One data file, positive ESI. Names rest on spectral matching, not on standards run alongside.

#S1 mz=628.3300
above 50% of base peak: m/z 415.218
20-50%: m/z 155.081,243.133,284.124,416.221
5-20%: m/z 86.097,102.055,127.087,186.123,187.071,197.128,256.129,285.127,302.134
Ion C27H46N7O10+, likely [M+H]+ of C27H45N7O10; structure open. Confidence 0.97. Elutes at 1.7 min.
Peaks: 415.218: C18H31N4O7+; 302.134: C12H20N3O6+; 284.124: C12H18N3O5+; 256.129: C11H18N3O4+; 243.133: C11H19N2O4+; 197.128: C10H17N2O2+; 187.071: C7H11N2O4+; 186.123: C8H16N3O2+; 155.081: C7H11N2O2+; 127.087: C6H11N2O+; 102.055: C4H8NO2+; 86.097: C5H12N+
Candidates for C27H45N7O10 [M+H]+, with the chance of each: 8% CCC(C)C(NC(=O)C(CCC(=O)O)NC(=O)CNC(=O)C1CCCN1C(=O)C(NC(=O)C(N)CC(N)=O)C(C)C)C(=O)O (in silico); 3% CC(C)CC(NC(=O)C(CCC(=O)O)NC(=O)CNC(=O)C1CCCN1C(=O)C(NC(=O)C(N)CC(N)=O)C(C)C)C(=O)O (in silico); 89% something else

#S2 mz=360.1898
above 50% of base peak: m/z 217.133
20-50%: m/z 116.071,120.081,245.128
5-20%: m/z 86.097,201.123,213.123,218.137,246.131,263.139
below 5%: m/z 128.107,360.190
The ion is C19H26N3O4+. Class: Polypeptides. Possibly formed in the source. Confidence 0.96. Elutes at 1.8 min.
Peaks: 360.190: C19H26N3O4+ (precursor); 263.139: C14H19N2O3+ (C5H7NO lost); 245.128: C14H17N2O2+; 217.133: C13H17N2O+; 213.123: C10H17N2O3+; 201.123: C9H17N2O3+; 120.081: C8H10N+; 116.071: C5H10NO2+; 86.097: C5H12N+

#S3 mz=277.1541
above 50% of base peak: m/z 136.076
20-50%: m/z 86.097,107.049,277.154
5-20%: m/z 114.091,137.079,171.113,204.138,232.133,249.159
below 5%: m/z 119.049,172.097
Neutral formula C15H20N2O3 ([M+H]+); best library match Cyclo(Tyr-Leu), SMILES CC(C)CC1NC(=O)C(Cc2ccc(O)cc2)NC1=O. Isomers are not excluded. (Organic acids and derivatives / Carboxylic acids and derivatives). Elutes at 1.7 min.
Peaks: 277.154: C15H21N2O3+ (precursor); 249.159: C14H21N2O2+ (CO lost); 232.133: C14H18NO2+ (CH3NO lost); 204.138: C13H18NO+ (C2H3NO2 lost); 171.113: C8H15N2O2+; 136.076: C8H10NO+; 119.049: C8H7O+; 114.091: C6H12NO+; 107.049: C7H7O+; 86.097: C5H12N+

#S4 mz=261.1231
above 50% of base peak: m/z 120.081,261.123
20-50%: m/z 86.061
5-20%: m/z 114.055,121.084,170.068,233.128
The ion is C14H17N2O3+. Class: Carboxylic acids and derivatives. Confidence 1.00. Elutes at 1.7 min.
Peaks: 261.123: C14H17N2O3+ (precursor); 233.128: C13H17N2O2+ (CO lost); 120.081: C8H10N+; 114.055: C5H8NO2+; 86.061: C4H8NO+

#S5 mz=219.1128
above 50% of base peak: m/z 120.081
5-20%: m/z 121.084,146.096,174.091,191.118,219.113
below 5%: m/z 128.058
The ion is C12H15N2O2+. Class: Carboxylic acids and derivatives. Confidence 1.00. Elutes at 1.7 min.
Peaks: 219.113: C12H15N2O2+ (precursor); 191.118: C11H15N2O+ (CO lost); 174.091: C11H12NO+ (CH3NO lost); 146.096: C10H12N+ (C2H3NO2 lost); 120.081: C8H10N+ (C4H5NO2 lost)
Candidates for C12H14N2O2 [M+H]+, with the chance of each: 46% Cyclo(L-Phe-Ala), CC1NC(=O)C(Cc2ccccc2)NC1=O; 54% something else

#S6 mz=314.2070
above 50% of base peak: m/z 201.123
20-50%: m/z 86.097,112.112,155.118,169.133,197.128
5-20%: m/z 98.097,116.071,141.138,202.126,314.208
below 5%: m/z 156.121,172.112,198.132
The ion is C15H28N3O4+. Class: Carboxylic acids and derivatives. Confidence 0.99. Elutes at 1.7 min.
Peaks: 314.208: C15H28N3O4+ (precursor); 201.123: C9H17N2O3+; 197.128: C10H17N2O2+; 169.133: C9H17N2O+; 155.118: C8H15N2O+; 141.138: C8H17N2+; 116.071: C5H10NO2+; 112.112: C7H14N+; 98.097: C6H12N+; 86.097: C5H12N+

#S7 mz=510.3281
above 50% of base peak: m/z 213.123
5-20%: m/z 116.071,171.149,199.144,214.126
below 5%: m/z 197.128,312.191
Ion C25H44N5O6+, likely [M+H]+ of C25H43N5O6; structure open. Class: Polypeptides. Confidence 0.96. Elutes at 1.6 min.
Peaks: 213.123: C10H17N2O3+; 199.144: C10H19N2O2+; 197.128: C10H17N2O2+; 171.149: C9H19N2O+; 116.071: C5H10NO2+
Candidates for C25H43N5O6 [M+H]+, with the chance of each: 49% CC(C)C(N)C(=O)NC(C(=O)NC(C(=O)N1CCCC1C(=O)N1CCCC1C(=O)O)C(C)C)C(C)C; 3% CC(C)C(N)C(=O)NC(C(=O)N1CCCC1C(=O)NC(C(=O)N1CCCC1C(=O)O)C(C)C)C(C)C; 48% something else

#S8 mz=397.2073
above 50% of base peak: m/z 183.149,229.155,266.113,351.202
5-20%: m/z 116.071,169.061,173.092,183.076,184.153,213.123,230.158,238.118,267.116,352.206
Ion C18H29N4O6+, likely [M+H]+ of C18H28N4O6; structure open. Class: Polypeptides. Confidence 0.95. Elutes at 1.7 min.
Peaks: 351.202: C17H27N4O4+ (CH2O2 lost); 266.113: C12H16N3O4+; 238.118: C11H16N3O3+; 229.155: C11H21N2O3+; 213.123: C10H17N2O3+; 183.149: C10H19N2O+; 183.076: C8H11N2O3+; 173.092: C7H13N2O3+; 169.061: C7H9N2O3+; 116.071: C5H10NO2+
Candidates for C18H28N4O6 [M+H]+, with the chance of each: 18% CCC(C)C(NC(=O)C1CCCN1C(=O)CNC(=O)C1CCC(=O)N1)C(=O)O (in silico); 5% CC(C)CC(NC(=O)C1CCCN1C(=O)CNC(=O)C1CCC(=O)N1)C(=O)O (in silico); 77% something else

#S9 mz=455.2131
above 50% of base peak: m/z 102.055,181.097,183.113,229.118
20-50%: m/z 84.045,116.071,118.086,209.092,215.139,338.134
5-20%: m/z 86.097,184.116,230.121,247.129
The ion is C20H31N4O8+. Confidence 0.93. Elutes at 1.7 min.
Peaks: 338.134: C15H20N3O6+; 247.129: C10H19N2O5+; 229.118: C10H17N2O4+; 215.139: C10H19N2O3+; 209.092: C10H13N2O3+; 183.113: C9H15N2O2+; 181.097: C9H13N2O2+; 118.086: C5H12NO2+; 116.071: C5H10NO2+; 102.055: C4H8NO2+; 86.097: C5H12N+; 84.045: C4H6NO+

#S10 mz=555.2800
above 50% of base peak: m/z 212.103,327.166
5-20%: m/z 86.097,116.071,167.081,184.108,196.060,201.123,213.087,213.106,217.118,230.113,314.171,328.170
Ion C24H39N6O9+, likely [M+H]+ of C24H38N6O9; structure open. Class: Polypeptides. Confidence 0.95. Elutes at 1.6 min.
Peaks: 314.171: C14H24N3O5+; 230.113: C9H16N3O4+; 217.118: C9H17N2O4+; 213.087: C9H13N2O4+; 212.103: C9H14N3O3+; 201.123: C9H17N2O3+; 196.060: C9H10NO4+; 184.108: C8H14N3O2+; 167.081: C8H11N2O2+; 116.071: C5H10NO2+; 86.097: C5H12N+
Candidates for C24H38N6O9 [M+H]+, with the chance of each: 7% CCC(C)C(NC(=O)C(N)CC(=O)O)C(=O)N1CCCC1C(=O)NC(CC(N)=O)C(=O)N1CCCC1C(=O)O (in silico); 3% CC(C)CC(NC(=O)C(N)CC(=O)O)C(=O)N1CCCC1C(=O)NC(CC(N)=O)C(=O)N1CCCC1C(=O)O (in silico); 90% something else

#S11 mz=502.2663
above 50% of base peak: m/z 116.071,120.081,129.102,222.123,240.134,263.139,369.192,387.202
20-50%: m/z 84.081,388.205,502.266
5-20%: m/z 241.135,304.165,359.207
Ion C25H36N5O6+, likely [M+H]+ of C25H35N5O6; structure open. Confidence 0.93. Elutes at 1.7 min.
Peaks: 502.266: C25H36N5O6+ (precursor); 387.202: C20H27N4O4+; 369.192: C20H25N4O3+; 359.207: C19H27N4O3+; 304.165: C16H22N3O3+; 263.139: C14H19N2O3+; 240.134: C11H18N3O3+; 222.123: C11H16N3O2+; 129.102: C6H13N2O+; 120.081: C8H10N+; 116.071: C5H10NO2+; 84.081: C5H10N+
Candidates for C25H35N5O6 [M+H]+, with the chance of each: 20% NCCCCC(NC(=O)C1CCC(=O)N1)C(=O)NC(Cc1ccccc1)C(=O)N1CCCC1C(=O)O (in silico); 80% something else

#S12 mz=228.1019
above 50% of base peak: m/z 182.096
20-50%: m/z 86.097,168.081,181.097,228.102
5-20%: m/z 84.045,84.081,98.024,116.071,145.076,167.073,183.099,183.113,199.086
The ion is C14H14NO2+. This ion alone may not settle the call. Confidence 0.95. Elutes at 1.8 min.
Peaks: 228.102: C14H14NO2+ (precursor); 182.096: C13H12N+ (CH2O2 lost); 168.081: C12H10N+ (C2H4O2 lost); 167.073: C12H9N+•; 98.024: C4H4NO2+; 84.045: C4H6NO+

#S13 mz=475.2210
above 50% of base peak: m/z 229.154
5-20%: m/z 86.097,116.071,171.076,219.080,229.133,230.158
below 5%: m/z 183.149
The ion is C20H35N4O7S+. Confidence 1.00. Elutes at 1.8 min.
Peaks: 229.154: C11H21N2O3+; 229.133: C14H17N2O+; 183.149: C10H19N2O+; 171.076: C7H11N2O3+; 116.071: C5H10NO2+; 86.097: C5H12N+

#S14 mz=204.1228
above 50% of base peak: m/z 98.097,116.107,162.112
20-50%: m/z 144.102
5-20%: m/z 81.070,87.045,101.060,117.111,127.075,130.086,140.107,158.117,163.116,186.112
The ion is C9H18NO4+. Class: Carboxylic acids and derivatives. Confidence 1.00. Elutes at 1.6 min.
Peaks: 186.112: C9H16NO3+ (H2O lost); 162.112: C7H16NO3+ (C2H2O lost); 158.117: C8H16NO2+ (CH2O2 lost); 144.102: C7H14NO2+ (C2H4O2 lost); 140.107: C8H14NO+ (CH2O2 + H2O lost); 130.086: C6H12NO2+ (C3H6O2 lost); 127.075: C7H11O2+ (C2H7NO2 lost); 116.107: C6H14NO+ (C3H4O3 lost); 101.060: C5H9O2+; 98.097: C6H12N+; 87.045: C4H7O2+; 81.070: C6H9+

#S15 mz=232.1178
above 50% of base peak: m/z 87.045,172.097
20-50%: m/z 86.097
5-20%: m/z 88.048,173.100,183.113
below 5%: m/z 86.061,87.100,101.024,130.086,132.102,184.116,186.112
Ion C10H18NO5+, likely [M+H]+ of C10H17NO5; structure open. Class: Carboxylic acids and derivatives. Confidence 0.93. Elutes at 1.8 min.
Peaks: 172.097: C8H14NO3+ (C2H4O2 lost); 132.102: C6H14NO2+; 130.086: C6H12NO2+; 87.045: C4H7O2+; 86.097: C5H12N+; 86.061: C4H8NO+
Candidates for C10H17NO5 [M+H]+, with the chance of each: 31% 2-[acetyl(2-acetyloxyethyl)amino]ethyl acetate, CC(=O)OCCN(CCOC(C)=O)C(C)=O; 69% something else

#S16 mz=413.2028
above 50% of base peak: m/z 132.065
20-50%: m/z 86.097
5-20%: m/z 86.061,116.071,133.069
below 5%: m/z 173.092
The ion is C18H29N4O7+. This ion alone may not settle the call. Confidence 0.96. Elutes at 1.6 min.
Peaks: 173.092: C7H13N2O3+; 132.065: C5H10NO3+; 116.071: C5H10NO2+; 86.097: C5H12N+; 86.061: C4H8NO+

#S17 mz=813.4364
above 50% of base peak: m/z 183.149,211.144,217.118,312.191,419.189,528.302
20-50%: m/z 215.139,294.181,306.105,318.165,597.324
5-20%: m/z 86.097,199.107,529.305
Ion C36H61N8O13+, likely [M+H]+ of C36H60N8O13; structure open. Confidence 0.93. Elutes at 1.7 min.
Peaks: 419.189: C15H27N6O8+; 318.165: C13H24N3O6+; 312.191: C15H26N3O4+; 294.181: C15H24N3O3+; 217.118: C9H17N2O4+; 215.139: C10H19N2O3+; 211.144: C11H19N2O2+; 199.107: C9H15N2O3+; 183.149: C10H19N2O+; 86.097: C5H12N+

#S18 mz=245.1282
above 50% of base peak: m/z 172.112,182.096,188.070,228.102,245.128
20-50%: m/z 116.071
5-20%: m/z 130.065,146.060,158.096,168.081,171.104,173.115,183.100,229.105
The ion is C14H17N2O2+. Class: Harmala alkaloids. Possibly formed in the source. Confidence 1.00. Elutes at 1.8 min.
Peaks: 245.128: C14H17N2O2+ (precursor); 228.102: C14H14NO2+ (NH3 lost); 188.070: C11H10NO2+ (C3H7N lost); 182.096: C13H12N+ (CH5NO2 lost); 172.112: C12H14N+ (C2H3NO2 lost); 171.104: C12H13N+•; 168.081: C12H10N+ (C2H7NO2 lost); 158.096: C11H12N+ (C3H5NO2 lost); 146.060: C9H8NO+ (C5H9NO lost); 130.065: C9H8N+; 116.071: C5H10NO2+

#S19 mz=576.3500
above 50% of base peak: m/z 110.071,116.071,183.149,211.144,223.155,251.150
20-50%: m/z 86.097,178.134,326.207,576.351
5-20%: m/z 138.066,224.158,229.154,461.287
Ion C28H46N7O6+, likely [M+H]+ of C28H45N7O6; structure open. Class: Polypeptides. Confidence 0.97. Elutes at 1.8 min.
Peaks: 576.351: C28H46N7O6+ (precursor); 461.287: C23H37N6O4+; 326.207: C16H28N3O4+; 229.154: C11H21N2O3+; 223.155: C11H19N4O+; 211.144: C11H19N2O2+; 183.149: C10H19N2O+; 178.134: C10H16N3+; 138.066: C6H8N3O+; 116.071: C5H10NO2+; 110.071: C5H8N3+; 86.097: C5H12N+
Candidates for C28H45N7O6 [M+H]+, with the chance of each: 13% CC(C)CC(NC(=O)C1CCCN1C(=O)C(CC(C)C)NC(=O)C(N)Cc1cnc[nH]1)C(=O)N1CCCC1C(=O)O; 4% CCC(C)C(NC(=O)C1CCCN1C(=O)C(NC(=O)C(N)Cc1cnc[nH]1)C(C)CC)C(=O)N1CCCC1C(=O)O (in silico); 3% CCC(C)C(NC(=O)C(N)Cc1cnc[nH]1)C(=O)N1CCCC1C(=O)NC(CC(C)C)C(=O)N1CCCC1C(=O)O (in silico); 80% something else

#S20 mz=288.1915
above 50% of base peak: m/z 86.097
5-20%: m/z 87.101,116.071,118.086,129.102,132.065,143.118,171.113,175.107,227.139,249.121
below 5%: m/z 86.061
Ion C13H26N3O4+, likely [M+H]+ of C13H25N3O4; structure open. Class: Polypeptides. Confidence 0.98. Elutes at 1.6 min.
Peaks: 227.139: C11H19N2O3+ (C2H7NO lost); 175.107: C7H15N2O3+; 171.113: C8H15N2O2+; 143.118: C7H15N2O+; 132.065: C5H10NO3+; 129.102: C6H13N2O+; 118.086: C5H12NO2+; 116.071: C5H10NO2+; 86.097: C5H12N+
Candidates for C13H25N3O4 [M+H]+, with the chance of each: 28% Leu-Gly-Val, CC(C)CC(N)C(=O)NCC(=O)NC(C(=O)O)C(C)C; 17% Ile-Gly-Val, CCC(C)C(N)C(=O)NCC(=O)NC(C(=O)O)C(C)C; 55% something else

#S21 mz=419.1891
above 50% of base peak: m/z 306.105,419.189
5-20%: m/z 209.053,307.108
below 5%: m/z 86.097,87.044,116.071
Ion C18H28N4NaO6+, likely [M+Na]+ of C18H28N4O6; structure open. Confidence 0.95. Elutes at 1.7 min.
Peaks: 419.189: C18H28N4NaO6+ (precursor); 306.105: C12H17N3NaO5+; 209.053: C7H10N2NaO4+; 87.044: C4H7O2+; 86.097: C5H12N+
Candidates for C18H28N4O6 [M+Na]+, with the chance of each: 10% CCC(C)C(NC(=O)C1CCCN1C(=O)CNC(=O)C1CCC(=O)N1)C(=O)O (in silico); 4% CC(C)CC(NC(=O)C1CCCN1C(=O)CNC(=O)C1CCC(=O)N1)C(=O)O (in silico); 86% something else

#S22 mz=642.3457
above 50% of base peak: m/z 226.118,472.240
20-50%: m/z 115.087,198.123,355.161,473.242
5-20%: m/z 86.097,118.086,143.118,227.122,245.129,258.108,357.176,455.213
Ion C28H48N7O10+, likely [M+H]+ of C28H47N7O10; structure open. Class: Polypeptides. Confidence 0.98. Elutes at 1.7 min.
Peaks: 472.240: C20H34N5O8+; 455.213: C20H31N4O8+; 258.108: C10H16N3O5+; 245.129: C14H17N2O2+; 226.118: C10H16N3O3+; 198.123: C9H16N3O2+; 143.118: C7H15N2O+; 118.086: C5H12NO2+; 115.087: C5H11N2O+; 86.097: C5H12N+
Candidates for C28H47N7O10 [M+H]+, with the chance of each: 10% CCC(C)C(NC(=O)CN)C(=O)N1CCCC1C(=O)NC(CCC(N)=O)C(=O)NC(CCC(=O)O)C(=O)NC(C(=O)O)C(C)C (in silico); 90% something else

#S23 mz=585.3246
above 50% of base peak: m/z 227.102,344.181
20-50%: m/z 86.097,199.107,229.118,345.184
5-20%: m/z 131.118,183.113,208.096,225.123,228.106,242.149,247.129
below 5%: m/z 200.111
Ion C26H45N6O9+, likely [M+H]+ of C26H44N6O9; structure open. Class: Carboxylic acids and derivatives. Confidence 0.95. Elutes at 1.7 min.
Peaks: 344.181: C15H26N3O6+; 247.129: C10H19N2O5+; 242.149: C11H20N3O3+; 229.118: C10H17N2O4+; 227.102: C10H15N2O4+; 225.123: C11H17N2O3+; 199.107: C9H15N2O3+; 183.113: C9H15N2O2+; 131.118: C6H15N2O+; 86.097: C5H12N+
Candidates for C26H44N6O9 [M+H]+, with the chance of each: 11% CC(C)CC(N)C(=O)NC(CCC(N)=O)C(=O)N1CCCC1C(=O)NC(CCC(=O)O)C(=O)NC(C(=O)O)C(C)C (in silico); 7% CCC(C)C(N)C(=O)NC(CCC(N)=O)C(=O)N1CCCC1C(=O)NC(CCC(=O)O)C(=O)NC(C(=O)O)C(C)C (in silico); 82% something else

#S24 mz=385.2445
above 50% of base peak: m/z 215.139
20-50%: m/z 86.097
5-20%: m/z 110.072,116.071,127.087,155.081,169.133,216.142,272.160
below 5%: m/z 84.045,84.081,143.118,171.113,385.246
Ion C18H33N4O5+, likely [M+H]+ of C18H32N4O5; structure open. Class: Polypeptides. Confidence 0.96. Elutes at 1.7 min.
Peaks: 385.246: C18H33N4O5+ (precursor); 272.160: C12H22N3O4+; 215.139: C10H19N2O3+; 171.113: C8H15N2O2+; 169.133: C9H17N2O+; 155.081: C7H11N2O2+; 127.087: C6H11N2O+; 116.071: C5H10NO2+; 110.072: C5H8N3+; 86.097: C5H12N+
Candidates for C18H32N4O5 [M+H]+, with the chance of each: 11% CCC(C)C(N)C(=O)NCC(=O)N1CCCC1C(=O)NC(C(=O)O)C(C)C (in silico); 11% CC(C)CC(N)C(=O)NCC(=O)N1CCCC1C(=O)NC(C(=O)O)C(C)C (in silico); 78% something else

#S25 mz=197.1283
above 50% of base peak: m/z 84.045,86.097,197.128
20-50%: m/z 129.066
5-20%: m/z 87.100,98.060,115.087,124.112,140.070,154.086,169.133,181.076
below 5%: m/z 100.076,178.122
The ion is C10H17N2O2+. Class: Carboxylic acids and derivatives. Possibly formed in the source. Confidence 0.93. Elutes at 1.6 min.
Peaks: 197.128: C10H17N2O2+ (precursor); 169.133: C9H17N2O+ (CO lost); 154.086: C8H12NO2+ (C2H5N lost); 140.070: C7H10NO2+ (C3H7N lost); 129.066: C5H9N2O2+ (C5H8 lost); 124.112: C8H14N+ (C2H3NO2 lost); 115.087: C5H11N2O+ (C5H6O lost); 100.076: C5H10NO+ (C5H7NO lost); 98.060: C5H8NO+ (C5H9NO lost); 86.097: C5H12N+; 84.045: C4H6NO+

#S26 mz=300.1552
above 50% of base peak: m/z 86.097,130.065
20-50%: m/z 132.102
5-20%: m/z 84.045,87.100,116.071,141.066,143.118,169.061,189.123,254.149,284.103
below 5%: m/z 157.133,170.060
Ion C13H22N3O5+, likely [M+H]+ of C13H21N3O5; structure open. Confidence 0.72. Elutes at 1.6 min.
Peaks: 254.149: C12H20N3O3+ (CH2O2 lost); 189.123: C8H17N2O3+; 170.060: C11H8NO+; 169.061: C7H9N2O3+; 157.133: C8H17N2O+; 143.118: C7H15N2O+; 141.066: C6H9N2O2+; 132.102: C6H14NO2+; 130.065: C9H8N+; 116.071: C5H10NO2+; 86.097: C5H12N+; 84.045: C4H6NO+
Candidates for C13H21N3O5 [M+H]+, with the chance of each: 13% CCC(C)C(NC(=O)CNC(=O)C1CCC(=O)N1)C(=O)O (in silico); 87% something else

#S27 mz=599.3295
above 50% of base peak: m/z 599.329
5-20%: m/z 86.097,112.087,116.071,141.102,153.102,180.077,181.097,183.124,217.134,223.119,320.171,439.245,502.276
Ion C29H43N8O6+, likely [M+H]+ of C29H42N8O6; structure open. Confidence 0.95. Elutes at 1.7 min.
Peaks: 599.329: C29H43N8O6+ (precursor); 502.276: C24H36N7O5+ (C5H7NO lost); 439.245: C23H31N6O3+; 320.171: C15H22N5O3+; 223.119: C10H15N4O2+; 217.134: C13H17N2O+; 183.124: C8H15N4O+; 181.097: C9H13N2O2+; 180.077: C8H10N3O2+; 153.102: C8H13N2O+; 141.102: C7H13N2O+; 116.071: C5H10NO2+; 112.087: C5H10N3+; 86.097: C5H12N+

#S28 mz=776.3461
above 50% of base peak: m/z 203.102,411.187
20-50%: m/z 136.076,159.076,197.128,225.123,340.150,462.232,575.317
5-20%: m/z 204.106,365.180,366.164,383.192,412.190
Ion C35H50N7O13+, likely [M+H]+ of C35H49N7O13; structure open. Class: Polypeptides. Confidence 0.91. Elutes at 1.8 min.
Peaks: 365.180: C16H29O9+; 340.150: C15H22N3O6+; 225.123: C11H17N2O3+; 203.102: C8H15N2O4+; 197.128: C10H17N2O2+; 159.076: C6H11N2O3+; 136.076: C8H10NO+
Candidates for C35H49N7O13 [M+H]+, with the chance of each: 10% CC(C)CC(NC(=O)C1CCC(=O)N1)C(=O)NC(CC(=O)O)C(=O)NC(C)C(=O)NC(Cc1ccc(O)cc1)C(=O)N1CCCC1C(=O)NC(CO)C(=O)O (in silico); 90% something else

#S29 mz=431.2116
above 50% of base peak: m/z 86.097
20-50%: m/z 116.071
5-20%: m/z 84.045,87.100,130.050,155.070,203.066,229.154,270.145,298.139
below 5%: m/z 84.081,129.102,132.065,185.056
Ion C18H31N4O8+, likely [M+H]+ of C18H30N4O8; structure open. Confidence 0.96. Elutes at 1.6 min.
Peaks: 298.139: C13H20N3O5+; 270.145: C12H20N3O4+; 229.154: C11H21N2O3+; 203.066: C7H11N2O5+; 185.056: C7H9N2O4+; 155.070: C8H11O3+; 132.065: C5H10NO3+; 130.050: C5H8NO3+; 129.102: C6H13N2O+; 116.071: C5H10NO2+; 86.097: C5H12N+; 84.081: C5H10N+; 84.045: C4H6NO+
Candidates for C18H30N4O8 [M+H]+, with the chance of each: 5% CC(C)CC(NC(=O)C(CO)NC(=O)C(N)CC(=O)O)C(=O)N1CCCC1C(=O)O (in silico); 5% CCC(C)C(NC(=O)C(CO)NC(=O)C(N)CC(=O)O)C(=O)N1CCCC1C(=O)O (in silico); 4% CC(C)CC(NC(=O)C(CC(=O)O)NC(=O)C(N)CO)C(=O)N1CCCC1C(=O)O (in silico); 86% something else

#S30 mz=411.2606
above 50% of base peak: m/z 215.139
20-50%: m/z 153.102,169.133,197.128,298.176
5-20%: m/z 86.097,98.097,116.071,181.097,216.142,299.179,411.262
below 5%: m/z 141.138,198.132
Ion C20H35N4O5+, likely [M+H]+ of C20H34N4O5; structure open. Confidence 0.92. Elutes at 1.7 min.
Peaks: 411.262: C20H35N4O5+ (precursor); 298.176: C14H24N3O4+; 215.139: C10H19N2O3+; 197.128: C10H17N2O2+; 181.097: C9H13N2O2+; 169.133: C9H17N2O+; 153.102: C8H13N2O+; 141.138: C8H17N2+; 116.071: C5H10NO2+; 98.097: C6H12N+; 86.097: C5H12N+

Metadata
Sample origin: Rothia sp.
Instrument: Q-Exactive
Preparation in this study: Methanol extracts of Rothia isolates analysed by non-targeted LC-MS/MS on a Q-Exactive.
Extract: methanol
Strain: isolate 4
Title: Rothia Isolates
Keywords: Metabolic profile, Rothia, Valinomycin, non-targeted LC-MS/MS
